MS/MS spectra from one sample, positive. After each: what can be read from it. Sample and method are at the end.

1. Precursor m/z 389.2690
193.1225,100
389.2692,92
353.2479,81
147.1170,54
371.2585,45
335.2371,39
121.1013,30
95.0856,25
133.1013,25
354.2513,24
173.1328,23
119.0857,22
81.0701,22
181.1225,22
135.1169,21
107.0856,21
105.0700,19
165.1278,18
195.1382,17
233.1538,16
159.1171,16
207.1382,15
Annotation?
Ion formula C24H37O4+; adduct and structure open. Likely class: Steroids and steroid derivatives. Estimated probability 1.00. Retention time: 4.3 min.
Peak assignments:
  389.2692: C24H37O4+ precursor
  371.2585: C24H35O3+ loss of H2O
  353.2479: C24H33O2+ loss of 2 H2O
  335.2371: C24H31O+ loss of 3 H2O
  233.1538: C15H21O2+ loss of C9H16O2
  207.1382: C13H19O2+ loss of C11H18O2
  195.1382: C12H19O2+ loss of C12H18O2
  193.1225: C12H17O2+ loss of C12H20O2
  181.1225: C11H17O2+
  173.1328: C13H17+
  165.1278: C11H17O+
  159.1171: C12H15+
  147.1170: C11H15+
  135.1169: C10H15+
  133.1013: C10H13+
  121.1013: C9H13+
  119.0857: C9H11+
  107.0856: C8H11+
  105.0700: C8H9+
  95.0856: C7H11+
  81.0701: C6H9+

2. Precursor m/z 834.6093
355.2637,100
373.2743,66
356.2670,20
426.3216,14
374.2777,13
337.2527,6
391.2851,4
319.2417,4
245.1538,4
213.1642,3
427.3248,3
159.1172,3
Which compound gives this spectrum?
Ion formula C48H84NO10+; adduct and structure open. Likely class: Steroids and steroid derivatives. Estimated probability 0.97. Retention time: 4.3 min.
Peak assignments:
  426.3216: C24H44NO5+
  391.2851: C24H39O4+
  373.2743: C24H37O3+
  355.2637: C24H35O2+
  337.2527: C24H33O+

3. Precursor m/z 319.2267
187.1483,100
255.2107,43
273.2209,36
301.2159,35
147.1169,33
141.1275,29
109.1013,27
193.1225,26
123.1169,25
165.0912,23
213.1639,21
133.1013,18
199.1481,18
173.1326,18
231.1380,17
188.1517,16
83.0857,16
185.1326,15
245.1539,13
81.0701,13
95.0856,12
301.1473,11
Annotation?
Ion formula C20H31O3+; adduct and structure open. Estimated probability 1.00. Retention time: 4.3 min.
Peak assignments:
  301.2159: C20H29O2+ loss of H2O
  273.2209: C19H29O+ loss of CH2O2
  255.2107: C19H27+ loss of CH2O2 + H2O
  245.1539: C16H21O2+ loss of C4H10O
  231.1380: C15H19O2+ loss of C5H12O
  213.1639: C16H21+ loss of C4H10O3
  199.1481: C15H19+ loss of C5H12O3
  193.1225: C12H17O2+ loss of C8H14O
  187.1483: C14H19+ loss of C6H12O3
  185.1326: C14H17+ loss of C6H14O3
  173.1326: C13H17+ loss of C7H14O3
  165.0912: C10H13O2+ loss of C10H18O
  147.1169: C11H15+ loss of C9H16O3
  141.1275: C9H17O+ loss of C11H14O2
  133.1013: C10H13+ loss of C10H18O3
  123.1169: C9H15+ loss of C11H16O3
  109.1013: C8H13+
  95.0856: C7H11+
  83.0857: C6H11+
  81.0701: C6H9+

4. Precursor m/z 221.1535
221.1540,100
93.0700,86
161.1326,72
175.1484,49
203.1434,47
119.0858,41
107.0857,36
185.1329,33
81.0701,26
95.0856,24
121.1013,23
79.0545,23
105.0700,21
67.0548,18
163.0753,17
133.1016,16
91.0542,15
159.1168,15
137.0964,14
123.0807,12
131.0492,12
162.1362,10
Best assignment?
Ion formula C14H21O2+; adduct and structure open. Estimated probability 1.00. Retention time: 4.3 min.
Peak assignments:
  221.1540: C14H21O2+ precursor
  203.1434: C14H19O+ loss of H2O
  185.1329: C14H17+ loss of 2 H2O
  175.1484: C13H19+ loss of CH2O2
  163.0753: C10H11O2+ loss of C4H10
  161.1326: C12H17+ loss of C2H4O2
  159.1168: C12H15+ loss of C2H6O2
  137.0964: C9H13O+ loss of C5H8O
  133.1016: C10H13+ loss of C4H8O2
  123.0807: C8H11O+ loss of C6H10O
  121.1013: C9H13+ loss of C5H8O2
  119.0858: C9H11+ loss of C5H10O2
  107.0857: C8H11+ loss of C6H10O2
  105.0700: C8H9+ loss of C6H12O2
  95.0856: C7H11+ loss of C7H10O2
  93.0700: C7H9+ loss of C7H12O2
  91.0542: C7H7+ loss of C7H14O2
  81.0701: C6H9+ loss of C8H12O2
  79.0545: C6H7+ loss of C8H14O2
  67.0548: C5H7+ loss of C9H14O2

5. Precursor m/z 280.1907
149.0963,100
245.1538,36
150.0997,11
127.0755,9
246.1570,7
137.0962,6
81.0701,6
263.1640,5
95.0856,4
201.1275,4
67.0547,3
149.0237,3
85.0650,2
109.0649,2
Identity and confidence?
Ion formula C16H26NO3+; adduct and structure open. Estimated probability 1.00. Retention time: 4.3 min.
Peak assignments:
  263.1640: C16H23O3+ loss of NH3
  245.1538: C16H21O2+ loss of H2O + NH3
  149.0963: C10H13O+ loss of C6H13NO2
  137.0962: C9H13O+ loss of C7H13NO2
  127.0755: C7H11O2+ loss of C9H15NO
  95.0856: C7H11+ loss of C9H15NO3
  81.0701: C6H9+ loss of C10H17NO3

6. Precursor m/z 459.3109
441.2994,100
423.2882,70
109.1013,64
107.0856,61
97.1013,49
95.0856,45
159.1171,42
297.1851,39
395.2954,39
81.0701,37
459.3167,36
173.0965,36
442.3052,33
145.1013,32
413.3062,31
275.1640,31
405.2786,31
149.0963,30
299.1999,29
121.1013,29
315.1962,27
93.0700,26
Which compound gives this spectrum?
Ion formula C28H43O5+; adduct and structure open. Estimated probability 0.98. Retention time: 4.4 min.
Peak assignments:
  441.2994: C28H41O4+ loss of H2O
  423.2882: C28H39O3+ loss of 2 H2O
  413.3062: C27H41O3+ loss of CH2O2
  405.2786: C28H37O2+ loss of 3 H2O
  395.2954: C27H39O2+ loss of CH2O2 + H2O
  315.1962: C20H27O3+ loss of C8H16O2
  299.1999: C20H27O2+ loss of C8H16O3
  297.1851: C20H25O2+ loss of C8H18O3
  275.1640: C17H23O3+ loss of C11H20O2
  173.0965: C12H13O+
  159.1171: C12H15+
  149.0963: C10H13O+
  145.1013: C11H13+
  121.1013: C9H13+
  109.1013: C8H13+
  107.0856: C8H11+
  97.1013: C7H13+
  95.0856: C7H11+
  93.0700: C7H9+
  81.0701: C6H9+

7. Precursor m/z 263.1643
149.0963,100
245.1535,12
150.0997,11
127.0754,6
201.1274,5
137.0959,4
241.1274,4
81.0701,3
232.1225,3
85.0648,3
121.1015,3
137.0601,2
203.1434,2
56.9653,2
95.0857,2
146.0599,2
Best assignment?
Ion formula C16H23O3+; adduct and structure open. Estimated probability 1.00. Retention time: 4.4 min.
Peak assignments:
  245.1535: C16H21O2+ loss of H2O
  201.1274: C14H17O+ loss of C2H6O2
  149.0963: C10H13O+ loss of C6H10O2
  137.0959: C9H13O+ loss of C7H10O2
  127.0754: C7H11O2+ loss of C9H12O

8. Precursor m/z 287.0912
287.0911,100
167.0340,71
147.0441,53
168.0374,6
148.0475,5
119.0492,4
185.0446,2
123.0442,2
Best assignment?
Neutral formula C16H14O5 ([M+H]+); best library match Sakuranetin, SMILES COc1cc(O)c2c(c1)OC(c1ccc(O)cc1)CC2=O. A positional isomer or stereoisomer could give the same spectrum. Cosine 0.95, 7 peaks. Retention time: 4.4 min.
Peak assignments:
  287.0911: C16H15O5+ precursor
  167.0340: C8H7O4+ loss of C8H8O
  147.0441: C9H7O2+ loss of C7H8O3
  123.0442: C7H7O2+ loss of C9H8O3
  119.0492: C8H7O+ loss of C8H8O4

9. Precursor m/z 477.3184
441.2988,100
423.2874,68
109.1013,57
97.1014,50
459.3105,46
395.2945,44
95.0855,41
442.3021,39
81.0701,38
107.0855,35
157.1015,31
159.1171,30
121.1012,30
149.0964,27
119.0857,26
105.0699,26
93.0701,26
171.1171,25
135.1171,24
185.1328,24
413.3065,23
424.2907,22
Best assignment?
Ion formula C28H45O6+; adduct and structure open. Estimated probability 0.99. Retention time: 4.4 min.
Peak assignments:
  459.3105: C28H43O5+ loss of H2O
  441.2988: C28H41O4+ loss of 2 H2O
  423.2874: C28H39O3+ loss of 3 H2O
  413.3065: C27H41O3+ loss of CH2O2 + H2O
  395.2945: C27H39O2+ loss of CH6O4
  185.1328: C14H17+
  171.1171: C13H15+
  159.1171: C12H15+
  157.1015: C12H13+
  149.0964: C10H13O+
  135.1171: C10H15+
  121.1012: C9H13+
  119.0857: C9H11+
  109.1013: C8H13+
  107.0855: C8H11+
  105.0699: C8H9+
  97.1014: C7H13+
  95.0855: C7H11+
  93.0701: C7H9+
  81.0701: C6H9+

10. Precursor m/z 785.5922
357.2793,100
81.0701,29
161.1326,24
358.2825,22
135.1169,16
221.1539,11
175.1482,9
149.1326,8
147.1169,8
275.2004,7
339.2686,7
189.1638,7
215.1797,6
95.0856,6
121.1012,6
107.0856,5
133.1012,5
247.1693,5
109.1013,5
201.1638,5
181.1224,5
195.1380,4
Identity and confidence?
Ion formula C48H81O8+; adduct and structure open. Likely class: Steroids and steroid derivatives. Estimated probability 1.00. Retention time: 4.4 min.
Peak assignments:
  357.2793: C24H37O2+
  339.2686: C24H35O+
  275.2004: C18H27O2+
  247.1693: C16H23O2+
  221.1539: C14H21O2+
  215.1797: C16H23+
  201.1638: C15H21+
  195.1380: C12H19O2+
  189.1638: C14H21+
  181.1224: C11H17O2+
  175.1482: C13H19+
  161.1326: C12H17+
  149.1326: C11H17+
  147.1169: C11H15+
  135.1169: C10H15+
  133.1012: C10H13+
  121.1012: C9H13+
  109.1013: C8H13+
  107.0856: C8H11+
  95.0856: C7H11+
  81.0701: C6H9+
Possible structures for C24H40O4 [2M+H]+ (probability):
  0.30 Hyodeoxycholic acid, CC(CCC(=O)O)C1CCC2C3CC(O)C4CC(O)CCC4(C)C3CCC12C
  0.12 ChenoDeoxyCholic acid, CC(CCC(=O)O)C1CCC2C3C(O)CC4CC(O)CCC4(C)C3CCC12C
  0.04 CC(CCC(=O)O)C1CCC2C3CCC4CC(O)CCC4(C)C3C(O)CC12C
  0.54 none of these

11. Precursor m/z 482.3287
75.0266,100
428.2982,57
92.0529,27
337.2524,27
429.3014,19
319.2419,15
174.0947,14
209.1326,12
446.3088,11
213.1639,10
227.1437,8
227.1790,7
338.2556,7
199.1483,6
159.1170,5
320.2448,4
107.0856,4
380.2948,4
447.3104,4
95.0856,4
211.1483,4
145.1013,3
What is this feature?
C27H48NO4S+; most likely C27H47NO4S as [M+H]+. No structure assigned. Likely class: Steroids and steroid derivatives. Estimated probability 0.96. Retention time: 4.5 min.
Peak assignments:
  446.3088: C27H44NO2S+ loss of 2 H2O
  428.2982: C27H42NOS+ loss of 3 H2O
  337.2524: C24H33O+ loss of C3H15NO3S
  319.2419: C24H31+ loss of C3H17NO4S
  227.1790: C17H23+
  227.1437: C16H19O+
  213.1639: C16H21+
  209.1326: C16H17+
  199.1483: C15H19+
  174.0947: C8H16NOS+
  159.1170: C12H15+
  92.0529: C3H10NS+
  75.0266: C3H7S+
Possible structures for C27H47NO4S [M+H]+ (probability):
  0.45 CSCCNC(=O)CCC(C)C1CCC2C3C(O)CC4CC(O)CCC4(C)C3CC(O)C12C
  0.14 CSCCNC(=O)CCC(C)C1CCC2C3C(O)C(O)C4CC(O)CCC4(C)C3CCC12C
  0.03 CSCCNC(=O)CCC(C)C1C(O)CC2C3C(O)CC4CC(O)CCC4(C)C3CCC21C (in silico)
  0.38 none of these

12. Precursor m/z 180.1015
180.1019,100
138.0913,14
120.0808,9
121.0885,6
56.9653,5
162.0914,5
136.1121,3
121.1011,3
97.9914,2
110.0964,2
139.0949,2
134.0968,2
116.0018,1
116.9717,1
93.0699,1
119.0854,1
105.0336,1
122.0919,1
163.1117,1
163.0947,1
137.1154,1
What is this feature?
Ion formula C10H14NO2+; adduct and structure open. Estimated probability 0.99. Retention time: 4.5 min.
Peak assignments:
  180.1019: C10H14NO2+ precursor
  162.0914: C10H12NO+ loss of H2O
  138.0913: C8H12NO+ loss of C2H2O
  136.1121: C9H14N+ loss of CO2
  134.0968: C9H12N+ loss of CH2O2
  121.1011: C9H13+ loss of CHNO2
  121.0885: C8H11N+•
  120.0808: C8H10N+ loss of C2H4O2
  119.0854: C9H11+ loss of CH3NO2
  110.0964: C7H12N+ loss of C3H2O2
  105.0336: C7H5O+ loss of C3H9NO
  93.0699: C7H9+ loss of C3H5NO2

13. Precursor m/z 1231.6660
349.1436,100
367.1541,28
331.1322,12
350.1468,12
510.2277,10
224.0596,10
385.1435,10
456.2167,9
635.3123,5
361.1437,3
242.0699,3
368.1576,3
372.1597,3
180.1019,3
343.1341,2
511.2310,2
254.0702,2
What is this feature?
Unassigned. Retention time: 4.5 min.

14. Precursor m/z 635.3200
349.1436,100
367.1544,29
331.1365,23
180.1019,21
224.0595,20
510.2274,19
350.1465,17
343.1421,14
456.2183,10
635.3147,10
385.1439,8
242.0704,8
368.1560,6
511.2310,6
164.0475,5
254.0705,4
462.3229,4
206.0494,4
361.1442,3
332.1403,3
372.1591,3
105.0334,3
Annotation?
Not annotated. Retention time: 4.5 min.

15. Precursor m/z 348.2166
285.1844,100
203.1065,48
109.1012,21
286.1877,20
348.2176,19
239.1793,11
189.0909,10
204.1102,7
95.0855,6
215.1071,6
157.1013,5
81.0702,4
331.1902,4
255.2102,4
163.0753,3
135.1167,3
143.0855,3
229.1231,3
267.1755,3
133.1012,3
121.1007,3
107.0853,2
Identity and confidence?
C20H30NO4+; most likely C20H26O4 as [M+NH4]+. No structure assigned. Estimated probability 0.98. Retention time: 4.6 min.
Peak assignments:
  348.2176: C20H30NO4+ precursor
  331.1902: C20H27O4+ loss of NH3
  285.1844: C19H25O2+ loss of CH5NO2
  239.1793: C18H23+ loss of C2H7NO4
  215.1071: C14H15O2+ loss of C6H15NO2
  203.1065: C13H15O2+ loss of C7H15NO2
  189.0909: C12H13O2+ loss of C8H17NO2
  157.1013: C12H13+ loss of C8H17NO4
  109.1012: C8H13+
  95.0855: C7H11+
  81.0702: C6H9+
Possible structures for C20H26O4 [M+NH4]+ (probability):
  0.36 CC(C(=O)O)c1ccc2c(c1)CCC1C(C)(C(=O)O)CCCC21C
  0.64 none of these

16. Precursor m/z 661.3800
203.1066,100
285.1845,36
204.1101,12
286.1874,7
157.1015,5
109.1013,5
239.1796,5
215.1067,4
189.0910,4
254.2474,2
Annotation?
No confident match or formula. Retention time: 4.6 min.

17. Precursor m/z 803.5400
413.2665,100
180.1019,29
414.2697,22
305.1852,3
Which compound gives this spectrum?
Ion formula C48H76NaO8+; adduct and structure open. Estimated probability 0.96. Retention time: 4.6 min.

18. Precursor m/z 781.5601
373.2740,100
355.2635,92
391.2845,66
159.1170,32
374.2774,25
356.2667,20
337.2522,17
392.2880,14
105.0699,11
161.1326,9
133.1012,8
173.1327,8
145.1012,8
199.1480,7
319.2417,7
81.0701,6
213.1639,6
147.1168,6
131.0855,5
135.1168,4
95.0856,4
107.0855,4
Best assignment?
Ion formula C48H77O8+; adduct and structure open. Estimated probability 0.98. Retention time: 4.6 min.
Peak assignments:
  391.2845: C24H39O4+
  373.2740: C24H37O3+
  355.2635: C24H35O2+
  337.2522: C24H33O+
  319.2417: C24H31+
  213.1639: C16H21+
  199.1480: C15H19+
  173.1327: C13H17+
  161.1326: C12H17+
  159.1170: C12H15+
  147.1168: C11H15+
  145.1012: C11H13+
  135.1168: C10H15+
  133.1012: C10H13+
  131.0855: C10H11+
  105.0699: C8H9+
  95.0856: C7H11+
  81.0701: C6H9+

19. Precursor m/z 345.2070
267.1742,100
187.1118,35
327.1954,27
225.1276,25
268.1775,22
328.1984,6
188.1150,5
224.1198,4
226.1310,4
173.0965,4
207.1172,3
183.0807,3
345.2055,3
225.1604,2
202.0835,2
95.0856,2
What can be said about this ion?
C21H29O4+; most likely C21H28O4 as [M+H]+. No structure assigned. Likely class: Prenol lipids. Estimated probability 0.96. Retention time: 4.6 min.
Peak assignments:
  345.2055: C21H29O4+ precursor
  327.1954: C21H27O3+ loss of H2O
  267.1742: C19H23O+ loss of C2H6O3
  225.1276: C16H17O+ loss of C5H12O3
  187.1118: C13H15O+ loss of C8H14O3
Possible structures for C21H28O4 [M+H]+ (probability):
  0.14 COC(=O)C1(C)CCCC2(C)c3ccc(C(C)C)cc3C(=O)C(O)C12
  0.06 Methyl 15-hydroxy-7-oxodehydroabietate, COC(=O)C1(C)CCCC2(C)c3ccc(C(C)(C)O)cc3C(=O)CC12
  0.80 none of these

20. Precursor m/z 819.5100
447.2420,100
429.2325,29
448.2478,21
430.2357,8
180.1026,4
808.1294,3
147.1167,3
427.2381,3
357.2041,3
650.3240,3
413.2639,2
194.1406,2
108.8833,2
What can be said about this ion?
No annotation. Retention time: 4.6 min.

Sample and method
Sample origin: Rattus norvegicus
Instrument: Q Exactive
Material: feces
Title: ONR RatStudy
